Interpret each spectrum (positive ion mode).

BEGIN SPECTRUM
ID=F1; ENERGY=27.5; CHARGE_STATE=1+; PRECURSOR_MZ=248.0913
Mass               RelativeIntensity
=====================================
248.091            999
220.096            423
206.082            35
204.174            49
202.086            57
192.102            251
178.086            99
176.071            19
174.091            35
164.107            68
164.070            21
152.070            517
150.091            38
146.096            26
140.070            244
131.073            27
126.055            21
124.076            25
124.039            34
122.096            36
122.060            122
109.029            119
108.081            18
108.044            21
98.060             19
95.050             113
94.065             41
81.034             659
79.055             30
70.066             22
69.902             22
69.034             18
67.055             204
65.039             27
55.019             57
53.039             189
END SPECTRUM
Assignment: Likely formula C13H13NO4 ([M+H]+, ion C13H14NO4+). Confidence 0.85.
Peaks:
- 53.039 C4H5+
- 55.019 C3H3O+
- 65.039 C5H5+
- 67.055 C5H7+
- 79.055 C6H7+
- 81.034 C5H5O+
- 94.065 C6H8N+
- 95.050 C6H7O+
- 109.029 C6H5O2+
- 122.060 C7H8NO+
- 124.039 C6H6NO2+
- 140.070 C7H10NO2+
- 150.091 C9H12NO+
- 152.070 C8H10NO2+
- 164.107 C10H14NO+
- 174.091 C11H12NO+
- 178.086 C10H12NO2+
- 192.102 C11H14NO2+
- 202.086 C12H12NO2+
- 206.082 C11H12NO3+
- 220.096 C12H14NO3+
- 248.091 precursor

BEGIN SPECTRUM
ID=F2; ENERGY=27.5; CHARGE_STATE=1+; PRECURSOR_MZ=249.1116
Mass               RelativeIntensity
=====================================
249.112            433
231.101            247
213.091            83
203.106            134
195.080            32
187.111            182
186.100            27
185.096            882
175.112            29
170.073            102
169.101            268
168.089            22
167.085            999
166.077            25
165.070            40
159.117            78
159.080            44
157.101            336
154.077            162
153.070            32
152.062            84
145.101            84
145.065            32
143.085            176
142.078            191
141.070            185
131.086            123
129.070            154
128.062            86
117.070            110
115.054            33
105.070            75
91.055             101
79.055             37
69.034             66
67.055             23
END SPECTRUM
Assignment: Level 3: related to the [M+H]+ ion of 11a-Hydroxy-4,4,9-trimethyl-9-vinyl-1,2,3,4,9,10,11,11a-octahydrodibenzo[c,e]oxepine-5,7-dione, C=CC1(C)C=C2C(=O)OC(=O)C3=C(CCCC3(C)C)C2(O)CC1, with -C5H8 (-68.0626 Da). 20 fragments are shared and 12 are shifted. Formula C14H16O4, [M+H]+. The scaffold is a hypothesis.
Peaks:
- 67.055 C5H7+
- 79.055 C6H7+
- 91.055 C7H7+
- 105.070 C8H9+
- 115.054 C9H7+
- 117.070 C9H9+
- 129.070 C10H9+
- 131.086 C10H11+
- 141.070 C11H9+
- 142.078 C11H10+•
- 143.085 C11H11+
- 145.101 C11H13+
- 153.070 C12H9+
- 154.077 C12H10+•
- 157.101 C12H13+
- 159.117 C12H15+
- 165.070 C13H9+
- 167.085 C13H11+
- 169.101 C13H13+
- 175.112 C12H15O+
- 185.096 C13H13O+
- 187.111 C13H15O+
- 203.106 C13H15O2+
- 213.091 C14H13O2+
- 231.101 C14H15O3+
- 249.112 precursor

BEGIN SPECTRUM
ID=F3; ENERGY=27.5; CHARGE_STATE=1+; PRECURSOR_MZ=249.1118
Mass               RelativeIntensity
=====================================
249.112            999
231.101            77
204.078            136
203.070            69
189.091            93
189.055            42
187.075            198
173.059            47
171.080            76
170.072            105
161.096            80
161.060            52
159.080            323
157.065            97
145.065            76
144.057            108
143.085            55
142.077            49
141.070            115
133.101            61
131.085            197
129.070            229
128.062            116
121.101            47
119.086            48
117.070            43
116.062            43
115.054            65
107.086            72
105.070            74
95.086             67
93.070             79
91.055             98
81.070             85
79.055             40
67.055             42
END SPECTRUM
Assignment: Composition C14H17O4+; not identified further. Confidence 1.00.
Peaks:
- 67.055 C5H7+
- 79.055 C6H7+
- 81.070 C6H9+
- 91.055 C7H7+
- 93.070 C7H9+
- 95.086 C7H11+
- 105.070 C8H9+
- 107.086 C8H11+
- 115.054 C9H7+
- 116.062 C9H8+•
- 117.070 C9H9+
- 119.086 C9H11+
- 121.101 C9H13+
- 128.062 C10H8+•
- 129.070 C10H9+
- 131.085 C10H11+
- 133.101 C10H13+
- 141.070 C11H9+
- 142.077 C11H10+•
- 143.085 C11H11+
- 144.057 C10H8O+•
- 145.065 C10H9O+
- 157.065 C11H9O+
- 159.080 C11H11O+
- 161.060 C10H9O2+
- 161.096 C11H13O+
- 170.072 C12H10O+•
- 171.080 C12H11O+
- 173.059 C11H9O2+
- 187.075 C12H11O2+
- 189.055 C11H9O3+
- 189.091 C12H13O2+
- 203.070 C12H11O3+
- 204.078 C12H12O3+•
- 231.101 C14H15O3+
- 249.112 precursor

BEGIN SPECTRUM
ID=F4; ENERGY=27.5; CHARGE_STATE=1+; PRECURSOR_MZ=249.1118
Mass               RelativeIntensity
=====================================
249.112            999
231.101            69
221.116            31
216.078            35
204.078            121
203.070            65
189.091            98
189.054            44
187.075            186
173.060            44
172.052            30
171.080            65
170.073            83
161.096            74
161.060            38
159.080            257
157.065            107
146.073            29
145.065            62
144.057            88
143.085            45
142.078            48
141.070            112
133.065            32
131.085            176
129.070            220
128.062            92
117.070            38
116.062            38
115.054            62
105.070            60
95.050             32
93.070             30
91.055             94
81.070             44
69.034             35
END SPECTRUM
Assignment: Composition C14H17O4+; not identified further. Confidence 1.00.
Peaks:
- 69.034 C4H5O+
- 81.070 C6H9+
- 91.055 C7H7+
- 93.070 C7H9+
- 95.050 C6H7O+
- 105.070 C8H9+
- 115.054 C9H7+
- 116.062 C9H8+•
- 117.070 C9H9+
- 128.062 C10H8+•
- 129.070 C10H9+
- 131.085 C10H11+
- 133.065 C9H9O+
- 141.070 C11H9+
- 142.078 C11H10+•
- 143.085 C11H11+
- 144.057 C10H8O+•
- 145.065 C10H9O+
- 146.073 C10H10O+•
- 157.065 C11H9O+
- 159.080 C11H11O+
- 161.060 C10H9O2+
- 161.096 C11H13O+
- 170.073 C12H10O+•
- 171.080 C12H11O+
- 172.052 C11H8O2+•
- 173.060 C11H9O2+
- 187.075 C12H11O2+
- 189.054 C11H9O3+
- 189.091 C12H13O2+
- 203.070 C12H11O3+
- 204.078 C12H12O3+•
- 216.078 C13H12O3+•
- 221.116 C13H17O3+
- 231.101 C14H15O3+
- 249.112 precursor

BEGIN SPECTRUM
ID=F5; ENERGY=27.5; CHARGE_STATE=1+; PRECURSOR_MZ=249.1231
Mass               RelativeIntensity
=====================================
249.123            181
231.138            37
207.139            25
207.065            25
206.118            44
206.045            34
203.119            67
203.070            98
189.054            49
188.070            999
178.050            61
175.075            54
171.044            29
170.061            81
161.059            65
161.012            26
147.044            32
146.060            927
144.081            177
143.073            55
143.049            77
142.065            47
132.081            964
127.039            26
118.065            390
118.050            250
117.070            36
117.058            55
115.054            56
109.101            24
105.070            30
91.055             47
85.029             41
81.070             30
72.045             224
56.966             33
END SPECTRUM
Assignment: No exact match. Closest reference: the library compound, CCCNC(Cc1c[nH]c2ccccc12)C(=O)O ([M+H]+ 247.1441), shifted by +1.9793 (+O -CH2). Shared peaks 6, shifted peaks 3. So [M+H]+ of C13H16N2O3. The link is tentative.
Peaks:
- 72.045 C3H6NO+
- 118.050 C4H8NO3+
- 118.065 C8H8N+
- 132.081 C9H10N+
- 144.081 C10H10N+
- 146.060 C9H8NO+
- 170.061 C11H8NO+
- 188.070 C11H10NO2+
- 203.119 C12H15N2O+
- 249.123 precursor

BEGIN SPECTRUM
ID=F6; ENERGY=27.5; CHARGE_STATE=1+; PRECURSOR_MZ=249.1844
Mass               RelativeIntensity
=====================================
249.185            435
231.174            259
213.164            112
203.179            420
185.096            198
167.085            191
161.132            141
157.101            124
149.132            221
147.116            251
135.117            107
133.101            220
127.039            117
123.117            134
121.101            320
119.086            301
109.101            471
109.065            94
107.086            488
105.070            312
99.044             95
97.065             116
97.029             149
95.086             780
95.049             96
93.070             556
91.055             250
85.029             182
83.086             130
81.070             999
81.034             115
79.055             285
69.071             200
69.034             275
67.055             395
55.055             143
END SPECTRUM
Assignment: Composition C16H25O2+; not identified further. Confidence 1.00.
Peaks:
- 55.055 C4H7+
- 67.055 C5H7+
- 69.034 C4H5O+
- 69.071 C5H9+
- 79.055 C6H7+
- 81.034 C5H5O+
- 81.070 C6H9+
- 83.086 C6H11+
- 85.029 C4H5O2+
- 91.055 C7H7+
- 93.070 C7H9+
- 95.049 C6H7O+
- 95.086 C7H11+
- 97.029 C5H5O2+
- 97.065 C6H9O+
- 99.044 C5H7O2+
- 105.070 C8H9+
- 107.086 C8H11+
- 109.065 C7H9O+
- 109.101 C8H13+
- 119.086 C9H11+
- 121.101 C9H13+
- 123.117 C9H15+
- 133.101 C10H13+
- 135.117 C10H15+
- 147.116 C11H15+
- 149.132 C11H17+
- 161.132 C12H17+
- 203.179 C15H23+
- 213.164 C16H21+
- 231.174 C16H23O+
- 249.185 precursor

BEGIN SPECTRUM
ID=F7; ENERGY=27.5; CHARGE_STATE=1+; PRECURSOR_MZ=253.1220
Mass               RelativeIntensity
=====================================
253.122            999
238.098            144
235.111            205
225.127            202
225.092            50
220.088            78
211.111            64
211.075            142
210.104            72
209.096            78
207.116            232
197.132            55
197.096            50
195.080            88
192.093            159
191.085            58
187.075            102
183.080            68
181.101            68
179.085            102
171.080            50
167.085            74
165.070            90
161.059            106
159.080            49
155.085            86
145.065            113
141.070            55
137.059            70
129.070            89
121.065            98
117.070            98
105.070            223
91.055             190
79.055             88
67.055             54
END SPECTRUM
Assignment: Composition C17H17O2+; not identified further. Confidence 0.98.
Peaks:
- 67.055 C5H7+
- 79.055 C6H7+
- 91.055 C7H7+
- 105.070 C8H9+
- 117.070 C9H9+
- 121.065 C8H9O+
- 129.070 C10H9+
- 137.059 C8H9O2+
- 141.070 C11H9+
- 145.065 C10H9O+
- 155.085 C12H11+
- 159.080 C11H11O+
- 161.059 C10H9O2+
- 165.070 C13H9+
- 167.085 C13H11+
- 171.080 C12H11O+
- 179.085 C14H11+
- 181.101 C14H13+
- 183.080 C13H11O+
- 187.075 C12H11O2+
- 191.085 C15H11+
- 192.093 C15H12+•
- 195.080 C14H11O+
- 197.096 C14H13O+
- 197.132 C15H17+
- 207.116 C16H15+
- 209.096 C15H13O+
- 210.104 C15H14O+•
- 211.075 C14H11O2+
- 220.088 C16H12O+•
- 225.127 C16H17O+
- 235.111 C17H15O+
- 238.098 C16H14O2+•
- 253.122 precursor

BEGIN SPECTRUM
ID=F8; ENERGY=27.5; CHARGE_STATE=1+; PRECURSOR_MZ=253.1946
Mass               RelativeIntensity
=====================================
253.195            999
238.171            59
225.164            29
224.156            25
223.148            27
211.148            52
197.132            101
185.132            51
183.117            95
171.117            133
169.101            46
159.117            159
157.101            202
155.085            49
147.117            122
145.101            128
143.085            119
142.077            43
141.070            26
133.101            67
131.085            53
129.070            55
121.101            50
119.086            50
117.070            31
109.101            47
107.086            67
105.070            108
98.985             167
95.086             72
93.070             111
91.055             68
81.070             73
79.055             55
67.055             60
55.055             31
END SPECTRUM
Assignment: Composition C19H25+; not identified further. Confidence 1.00.
Ranked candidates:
- CC12CCC(O)CC1=CCC1C2CCC23CC2=CCC13 as [M+H-H2O]+: 0.10
- Dehydroepiandrosterone, CC12CCC3C(CC=C4CC(O)CCC43C)C1CCC2=O as [M+H-2H2O]+: 0.08
- CC12C=CCC1C1C(O)C=C3CC(O)CCC3(C)C1CC2 as [M+H-2H2O]+ (in silico): 0.03
- something else: 0.79
Peaks:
- 55.055 C4H7+
- 67.055 C5H7+
- 79.055 C6H7+
- 81.070 C6H9+
- 91.055 C7H7+
- 93.070 C7H9+
- 95.086 C7H11+
- 105.070 C8H9+
- 107.086 C8H11+
- 109.101 C8H13+
- 117.070 C9H9+
- 119.086 C9H11+
- 121.101 C9H13+
- 129.070 C10H9+
- 131.085 C10H11+
- 133.101 C10H13+
- 141.070 C11H9+
- 142.077 C11H10+•
- 143.085 C11H11+
- 145.101 C11H13+
- 147.117 C11H15+
- 155.085 C12H11+
- 157.101 C12H13+
- 159.117 C12H15+
- 169.101 C13H13+
- 171.117 C13H15+
- 183.117 C14H15+
- 185.132 C14H17+
- 197.132 C15H17+
- 211.148 C16H19+
- 223.148 C17H19+
- 224.156 C17H20+•
- 225.164 C17H21+
- 238.171 C18H22+•
- 253.195 precursor

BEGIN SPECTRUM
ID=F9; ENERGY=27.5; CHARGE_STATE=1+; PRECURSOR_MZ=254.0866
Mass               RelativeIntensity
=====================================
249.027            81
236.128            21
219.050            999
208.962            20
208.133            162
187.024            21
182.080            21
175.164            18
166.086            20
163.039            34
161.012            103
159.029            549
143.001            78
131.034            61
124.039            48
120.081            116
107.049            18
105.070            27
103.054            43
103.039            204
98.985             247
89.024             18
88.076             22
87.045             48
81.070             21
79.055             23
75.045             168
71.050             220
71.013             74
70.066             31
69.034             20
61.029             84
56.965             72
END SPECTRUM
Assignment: Likely formula C8H12O8 ([M+NH4]+, ion C8H16NO8+). Confidence 0.92.
Ranked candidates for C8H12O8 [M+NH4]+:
- COC(=O)C(O)C(O)(C(=O)OC)C(=O)OC (in silico): 0.13
- COC(=O)C(O)C(O)(CC(=O)O)C(=O)OC: 0.09
- something else: 0.78
Peaks:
- 61.029 C2H5O2+
- 71.013 C3H3O2+
- 71.050 C4H7O+
- 75.045 C3H7O2+
- 87.045 C4H7O2+
- 103.039 C4H7O3+
- 131.034 C5H7O4+
- 159.029 C6H7O5+
- 219.050 C8H11O7+

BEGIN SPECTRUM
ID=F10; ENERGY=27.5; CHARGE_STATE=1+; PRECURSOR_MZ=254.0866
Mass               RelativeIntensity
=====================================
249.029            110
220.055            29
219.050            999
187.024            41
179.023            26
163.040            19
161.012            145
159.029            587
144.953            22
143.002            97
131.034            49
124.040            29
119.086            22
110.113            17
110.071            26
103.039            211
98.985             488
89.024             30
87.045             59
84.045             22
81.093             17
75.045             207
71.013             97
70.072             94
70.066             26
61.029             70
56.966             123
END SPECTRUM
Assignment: Likely formula C8H12O8 ([M+NH4]+, ion C8H16NO8+). Confidence 0.94.
Ranked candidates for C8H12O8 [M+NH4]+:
- COC(=O)C(O)C(O)(C(=O)OC)C(=O)OC (in silico): 0.13
- COC(=O)C(O)C(O)(CC(=O)O)C(=O)OC: 0.09
- something else: 0.78
Peaks:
- 61.029 C2H5O2+
- 71.013 C3H3O2+
- 75.045 C3H7O2+
- 87.045 C4H7O2+
- 103.039 C4H7O3+
- 131.034 C5H7O4+
- 159.029 C6H7O5+
- 187.024 C7H7O6+
- 219.050 C8H11O7+

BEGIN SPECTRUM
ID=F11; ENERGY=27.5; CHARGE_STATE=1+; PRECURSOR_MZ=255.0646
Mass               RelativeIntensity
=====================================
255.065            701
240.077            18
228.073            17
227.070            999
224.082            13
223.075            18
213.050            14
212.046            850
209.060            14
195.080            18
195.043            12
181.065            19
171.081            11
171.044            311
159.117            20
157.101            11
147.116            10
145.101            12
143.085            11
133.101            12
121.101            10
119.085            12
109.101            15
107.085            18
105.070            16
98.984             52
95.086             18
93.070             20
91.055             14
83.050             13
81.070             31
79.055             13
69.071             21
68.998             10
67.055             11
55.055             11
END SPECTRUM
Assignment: Likely formula C15H10O4 ([M+H]+, ion C15H11O4+). Confidence 0.98.
Ranked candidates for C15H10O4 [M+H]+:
- Cymbinodin A, COC1=CC(=O)c2ccc3cccc(O)c3c2C1=O: 0.06
- Densiflorol B, COC1=CC(=O)c2c(ccc3cc(O)ccc23)C1=O: 0.04
- something else: 0.90
Peaks:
- 171.044 C11H7O2+
- 212.046 C13H8O3+•
- 227.070 C14H11O3+
- 255.065 precursor

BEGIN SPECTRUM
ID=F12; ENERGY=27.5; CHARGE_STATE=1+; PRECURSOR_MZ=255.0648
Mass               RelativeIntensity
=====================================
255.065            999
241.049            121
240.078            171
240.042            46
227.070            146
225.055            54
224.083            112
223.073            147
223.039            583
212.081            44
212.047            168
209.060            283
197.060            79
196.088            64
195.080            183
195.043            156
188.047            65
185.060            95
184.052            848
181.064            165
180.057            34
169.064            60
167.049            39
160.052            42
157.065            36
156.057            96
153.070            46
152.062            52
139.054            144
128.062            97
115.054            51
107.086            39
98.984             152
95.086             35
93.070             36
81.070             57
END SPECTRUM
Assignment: Composition C15H11O4+; not identified further. Confidence 0.99.
Peaks:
- 115.054 C9H7+
- 128.062 C10H8+•
- 139.054 C11H7+
- 153.070 C12H9+
- 156.057 C11H8O+•
- 157.065 C11H9O+
- 167.049 C12H7O+
- 169.064 C12H9O+
- 181.064 C13H9O+
- 184.052 C12H8O2+•
- 185.060 C12H9O2+
- 197.060 C13H9O2+
- 209.060 C14H9O2+
- 212.047 C13H8O3+•
- 225.055 C14H9O3+
- 227.070 C14H11O3+
- 241.049 C14H9O4+
- 255.065 precursor

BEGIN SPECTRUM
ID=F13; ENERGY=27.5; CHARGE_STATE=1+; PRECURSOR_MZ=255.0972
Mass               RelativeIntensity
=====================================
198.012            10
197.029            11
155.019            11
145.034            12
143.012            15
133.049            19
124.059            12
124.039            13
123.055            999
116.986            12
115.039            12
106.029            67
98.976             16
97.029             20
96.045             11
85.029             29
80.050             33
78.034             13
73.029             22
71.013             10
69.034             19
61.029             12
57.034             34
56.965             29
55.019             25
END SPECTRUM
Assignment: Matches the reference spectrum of Nicotinamide riboside. Formula C11H15N2O5, ion [M]+, structure NC(=O)c1ccc[n+](C2OC(CO)C(O)C2O)c1. Class: Organooxygen compounds.
Peaks:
- 55.019 C3H3O+
- 57.034 C3H5O+
- 61.029 C2H5O2+
- 69.034 C4H5O+
- 71.013 C3H3O2+
- 73.029 C3H5O2+
- 78.034 C5H4N+
- 80.050 C5H6N+
- 85.029 C4H5O2+
- 97.029 C5H5O2+
- 106.029 C6H4NO+
- 123.055 C6H7N2O+

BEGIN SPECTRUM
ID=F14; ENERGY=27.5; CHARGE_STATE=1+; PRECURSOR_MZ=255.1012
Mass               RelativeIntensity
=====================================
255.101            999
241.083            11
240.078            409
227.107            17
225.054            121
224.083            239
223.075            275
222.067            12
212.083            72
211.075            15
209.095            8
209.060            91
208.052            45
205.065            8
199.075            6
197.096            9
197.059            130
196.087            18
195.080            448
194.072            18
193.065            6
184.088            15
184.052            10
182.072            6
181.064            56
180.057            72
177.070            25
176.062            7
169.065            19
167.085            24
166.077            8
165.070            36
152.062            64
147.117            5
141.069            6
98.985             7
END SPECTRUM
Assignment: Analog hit: 3,4,6-trimethoxyphenanthrene-2,7-diol | COc1cc2c(ccc3cc(O)c(OC)c(OC)c32)cc1O | [M+H]+ | delta -46.0055 | -CH2O2. (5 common, 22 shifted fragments) So [M+H]+ of C16H14O3. The scaffold is a hypothesis.
Peaks:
- 152.062 C12H8+•
- 165.070 C13H9+
- 167.085 C13H11+
- 169.065 C12H9O+
- 177.070 C14H9+
- 180.057 C13H8O+•
- 181.064 C13H9O+
- 193.065 C14H9O+
- 195.080 C14H11O+
- 197.059 C13H9O2+
- 199.075 C13H11O2+
- 208.052 C14H8O2+•
- 209.060 C14H9O2+
- 211.075 C14H11O2+
- 212.083 C14H12O2+•
- 223.075 C15H11O2+
- 224.083 C15H12O2+•
- 225.054 C14H9O3+
- 227.107 C15H15O2+
- 240.078 C15H12O3+•
- 255.101 precursor

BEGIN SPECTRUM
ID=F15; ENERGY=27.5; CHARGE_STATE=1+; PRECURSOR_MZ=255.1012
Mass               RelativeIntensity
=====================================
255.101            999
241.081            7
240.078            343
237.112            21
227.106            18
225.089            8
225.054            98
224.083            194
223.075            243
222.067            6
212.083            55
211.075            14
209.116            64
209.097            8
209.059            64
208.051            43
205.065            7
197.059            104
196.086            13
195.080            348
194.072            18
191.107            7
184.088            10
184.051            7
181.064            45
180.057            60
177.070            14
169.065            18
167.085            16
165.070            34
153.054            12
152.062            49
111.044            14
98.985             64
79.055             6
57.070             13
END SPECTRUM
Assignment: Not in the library, but it fragments like 3,4,6-trimethoxyphenanthrene-2,7-diol (COc1cc2c(ccc3cc(O)c(OC)c(OC)c32)cc1O) offset by -46.0055 = -CH2O2. (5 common, 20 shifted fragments) That gives C16H14O3 ([M+H]+). The scaffold is a hypothesis.
Peaks:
- 152.062 C12H8+•
- 165.070 C13H9+
- 167.085 C13H11+
- 169.065 C12H9O+
- 177.070 C14H9+
- 180.057 C13H8O+•
- 181.064 C13H9O+
- 195.080 C14H11O+
- 197.059 C13H9O2+
- 208.051 C14H8O2+•
- 209.059 C14H9O2+
- 211.075 C14H11O2+
- 212.083 C14H12O2+•
- 223.075 C15H11O2+
- 224.083 C15H12O2+•
- 225.054 C14H9O3+
- 227.106 C15H15O2+
- 240.078 C15H12O3+•
- 255.101 precursor

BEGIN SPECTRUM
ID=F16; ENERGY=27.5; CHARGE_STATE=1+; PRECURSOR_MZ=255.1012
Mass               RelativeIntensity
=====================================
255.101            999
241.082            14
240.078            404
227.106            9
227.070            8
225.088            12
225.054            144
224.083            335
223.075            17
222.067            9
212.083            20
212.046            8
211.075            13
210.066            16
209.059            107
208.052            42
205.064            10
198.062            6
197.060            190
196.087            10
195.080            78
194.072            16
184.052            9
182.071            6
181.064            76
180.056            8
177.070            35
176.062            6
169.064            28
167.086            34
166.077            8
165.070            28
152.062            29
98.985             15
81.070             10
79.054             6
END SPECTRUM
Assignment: Composition C16H15O3+; not identified further. Likely class: Phenanthrenes and derivatives. Confidence 1.00.
Peaks:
- 165.070 C13H9+
- 167.086 C13H11+
- 169.064 C12H9O+
- 177.070 C14H9+
- 181.064 C13H9O+
- 195.080 C14H11O+
- 197.060 C13H9O2+
- 208.052 C14H8O2+•
- 209.059 C14H9O2+
- 223.075 C15H11O2+
- 224.083 C15H12O2+•
- 225.054 C14H9O3+
- 240.078 C15H12O3+•
- 255.101 precursor

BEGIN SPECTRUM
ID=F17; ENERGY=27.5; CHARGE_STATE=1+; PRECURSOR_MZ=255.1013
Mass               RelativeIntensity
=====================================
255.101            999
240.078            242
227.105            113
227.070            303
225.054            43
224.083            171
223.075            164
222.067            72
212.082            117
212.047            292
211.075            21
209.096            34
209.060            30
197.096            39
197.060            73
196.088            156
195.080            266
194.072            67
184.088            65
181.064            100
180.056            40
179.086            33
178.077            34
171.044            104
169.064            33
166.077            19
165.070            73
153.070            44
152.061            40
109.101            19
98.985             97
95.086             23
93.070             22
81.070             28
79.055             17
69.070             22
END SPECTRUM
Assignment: Composition C16H15O3+; not identified further. Likely class: Phenanthrenes and derivatives. Confidence 1.00.
Peaks:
- 69.070 C5H9+
- 79.055 C6H7+
- 81.070 C6H9+
- 93.070 C7H9+
- 152.061 C12H8+•
- 153.070 C12H9+
- 165.070 C13H9+
- 169.064 C12H9O+
- 171.044 C11H7O2+
- 178.077 C14H10+•
- 179.086 C14H11+
- 180.056 C13H8O+•
- 181.064 C13H9O+
- 184.088 C13H12O+•
- 194.072 C14H10O+•
- 195.080 C14H11O+
- 196.088 C14H12O+•
- 197.060 C13H9O2+
- 197.096 C14H13O+
- 209.060 C14H9O2+
- 209.096 C15H13O+
- 211.075 C14H11O2+
- 212.047 C13H8O3+•
- 222.067 C15H10O2+•
- 223.075 C15H11O2+
- 224.083 C15H12O2+•
- 225.054 C14H9O3+
- 227.070 C14H11O3+
- 240.078 C15H12O3+•
- 255.101 precursor

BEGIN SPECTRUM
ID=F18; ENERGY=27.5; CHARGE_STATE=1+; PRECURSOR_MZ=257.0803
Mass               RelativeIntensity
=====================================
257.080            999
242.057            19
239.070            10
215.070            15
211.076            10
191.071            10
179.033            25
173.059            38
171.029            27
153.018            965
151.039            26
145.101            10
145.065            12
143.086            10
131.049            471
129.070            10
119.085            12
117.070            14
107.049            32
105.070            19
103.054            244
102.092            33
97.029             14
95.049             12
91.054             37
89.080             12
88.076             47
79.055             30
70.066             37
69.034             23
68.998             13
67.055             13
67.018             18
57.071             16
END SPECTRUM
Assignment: [M+H]+, C15H12O4, O=C1CC(c2ccccc2)Oc2cc(O)cc(O)c21, Pinocembrin [level 2]. (Flavonoids).
Peaks:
- 67.018 C4H3O+
- 68.998 C3HO2+
- 69.034 C4H5O+
- 79.055 C6H7+
- 91.054 C7H7+ benzyl/tropylium
- 97.029 C5H5O2+
- 103.054 C8H7+
- 107.049 C7H7O+
- 131.049 C9H7O+
- 145.065 C10H9O+
- 151.039 C8H7O3+
- 153.018 C7H5O4+
- 173.059 C11H9O2+
- 179.033 C9H7O4+
- 215.070 C13H11O3+
- 239.070 C15H11O3+
- 257.080 precursor

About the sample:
Species named by the depositors: Dioscorea bulbifera
Instrument: Q Exactive
Study: Reference metabolome of Dioscorea bulbifera, several tissues, redundant spectra removed
